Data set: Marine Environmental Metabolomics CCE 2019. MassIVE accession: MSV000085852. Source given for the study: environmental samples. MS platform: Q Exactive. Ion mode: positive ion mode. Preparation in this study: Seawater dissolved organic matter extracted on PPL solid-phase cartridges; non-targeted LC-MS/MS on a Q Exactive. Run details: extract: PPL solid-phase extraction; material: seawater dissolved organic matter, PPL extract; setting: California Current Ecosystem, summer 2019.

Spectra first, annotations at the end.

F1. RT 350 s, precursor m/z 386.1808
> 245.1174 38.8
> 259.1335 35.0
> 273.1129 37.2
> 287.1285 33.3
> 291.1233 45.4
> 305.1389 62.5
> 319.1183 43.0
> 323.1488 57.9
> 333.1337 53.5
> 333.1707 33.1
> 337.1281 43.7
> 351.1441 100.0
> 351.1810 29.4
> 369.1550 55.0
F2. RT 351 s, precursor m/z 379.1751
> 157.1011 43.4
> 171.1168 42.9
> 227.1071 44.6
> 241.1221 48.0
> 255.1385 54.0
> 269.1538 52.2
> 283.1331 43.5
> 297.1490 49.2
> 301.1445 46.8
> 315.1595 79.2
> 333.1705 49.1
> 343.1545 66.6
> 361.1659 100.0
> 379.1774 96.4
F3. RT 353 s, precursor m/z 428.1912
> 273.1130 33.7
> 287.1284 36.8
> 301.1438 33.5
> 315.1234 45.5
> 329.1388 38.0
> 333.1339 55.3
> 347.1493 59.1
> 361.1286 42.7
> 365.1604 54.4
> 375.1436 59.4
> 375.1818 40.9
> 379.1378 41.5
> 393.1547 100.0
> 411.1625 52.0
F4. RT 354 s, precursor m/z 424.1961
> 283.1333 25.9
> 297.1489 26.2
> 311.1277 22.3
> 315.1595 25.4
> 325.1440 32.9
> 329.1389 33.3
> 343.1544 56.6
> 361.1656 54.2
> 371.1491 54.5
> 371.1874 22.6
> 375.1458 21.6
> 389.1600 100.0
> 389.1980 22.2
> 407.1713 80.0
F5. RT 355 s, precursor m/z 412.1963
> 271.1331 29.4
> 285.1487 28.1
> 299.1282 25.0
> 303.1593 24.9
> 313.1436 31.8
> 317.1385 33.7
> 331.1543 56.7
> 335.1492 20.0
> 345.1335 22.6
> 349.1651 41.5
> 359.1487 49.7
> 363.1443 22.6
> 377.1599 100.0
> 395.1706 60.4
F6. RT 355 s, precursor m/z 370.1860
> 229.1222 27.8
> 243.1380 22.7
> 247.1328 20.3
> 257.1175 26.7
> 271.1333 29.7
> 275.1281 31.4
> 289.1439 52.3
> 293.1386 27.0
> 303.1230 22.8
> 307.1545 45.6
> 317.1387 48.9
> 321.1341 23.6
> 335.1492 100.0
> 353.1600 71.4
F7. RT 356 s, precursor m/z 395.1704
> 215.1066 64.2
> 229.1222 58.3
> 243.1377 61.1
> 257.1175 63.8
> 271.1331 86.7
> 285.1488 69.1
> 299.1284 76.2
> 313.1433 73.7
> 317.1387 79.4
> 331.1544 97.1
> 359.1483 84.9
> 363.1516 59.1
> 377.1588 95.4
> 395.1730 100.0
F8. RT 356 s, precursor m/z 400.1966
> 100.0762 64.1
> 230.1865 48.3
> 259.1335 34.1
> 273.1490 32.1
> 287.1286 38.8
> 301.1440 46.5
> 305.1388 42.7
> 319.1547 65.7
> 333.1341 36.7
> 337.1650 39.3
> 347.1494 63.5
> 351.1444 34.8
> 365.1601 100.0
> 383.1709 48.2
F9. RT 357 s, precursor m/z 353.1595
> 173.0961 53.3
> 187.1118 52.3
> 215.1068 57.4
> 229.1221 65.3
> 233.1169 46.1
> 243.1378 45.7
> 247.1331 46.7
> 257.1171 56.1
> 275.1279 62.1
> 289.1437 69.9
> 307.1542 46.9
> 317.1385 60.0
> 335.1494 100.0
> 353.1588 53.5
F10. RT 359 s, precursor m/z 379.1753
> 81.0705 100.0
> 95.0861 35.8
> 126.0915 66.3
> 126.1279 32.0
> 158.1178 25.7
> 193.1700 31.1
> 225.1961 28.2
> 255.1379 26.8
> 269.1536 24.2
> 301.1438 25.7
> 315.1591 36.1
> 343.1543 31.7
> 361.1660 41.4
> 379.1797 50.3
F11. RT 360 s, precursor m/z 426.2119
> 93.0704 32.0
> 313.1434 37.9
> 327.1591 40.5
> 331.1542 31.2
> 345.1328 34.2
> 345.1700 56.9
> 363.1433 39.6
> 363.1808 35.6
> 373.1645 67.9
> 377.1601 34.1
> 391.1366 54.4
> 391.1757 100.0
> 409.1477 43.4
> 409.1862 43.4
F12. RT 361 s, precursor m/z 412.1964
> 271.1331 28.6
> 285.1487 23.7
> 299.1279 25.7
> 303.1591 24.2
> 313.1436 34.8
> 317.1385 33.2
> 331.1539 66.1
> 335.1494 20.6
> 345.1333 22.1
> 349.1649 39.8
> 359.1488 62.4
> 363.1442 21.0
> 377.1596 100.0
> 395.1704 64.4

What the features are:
F1 (386.1808): C18H28NO8+; most likely C18H24O8 as [M+NH4]+. No structure assigned. Confidence 0.99.
F2 (379.1751): Ion formula C20H27O7+; adduct and structure open.
F3 (428.1912): C20H30NO9+; most likely C20H26O9 as [M+NH4]+. No structure assigned.
F4 (424.1961): C21H30NO8+; most likely C21H26O8 as [M+NH4]+. No structure assigned.
F5 (412.1963): C20H30NO8+; most likely C20H26O8 as [M+NH4]+. No structure assigned. Confidence 0.96.
F6 (370.1860): C18H28NO7+; most likely C18H24O7 as [M+NH4]+. No structure assigned.
F7 (395.1704): C20H27O8+; most likely C20H26O8 as [M+H]+. No structure assigned. Likely class: Prenol lipids. Confidence 0.94.
F8 (400.1966): Tentative composition C19H30NO8+. Confidence 0.90.
F9 (353.1595): C18H25O7+; most likely C18H24O7 as [M+H]+. No structure assigned.
F10 (379.1753): C20H27O7+; most likely C20H26O7 as [M+H]+. No structure assigned.
F11 (426.2119): C21H32NO8+; most likely C21H28O8 as [M+NH4]+. No structure assigned. Confidence 0.97.
F12 (412.1964): C20H30NO8+; most likely C20H26O8 as [M+NH4]+. No structure assigned. Confidence 0.97.
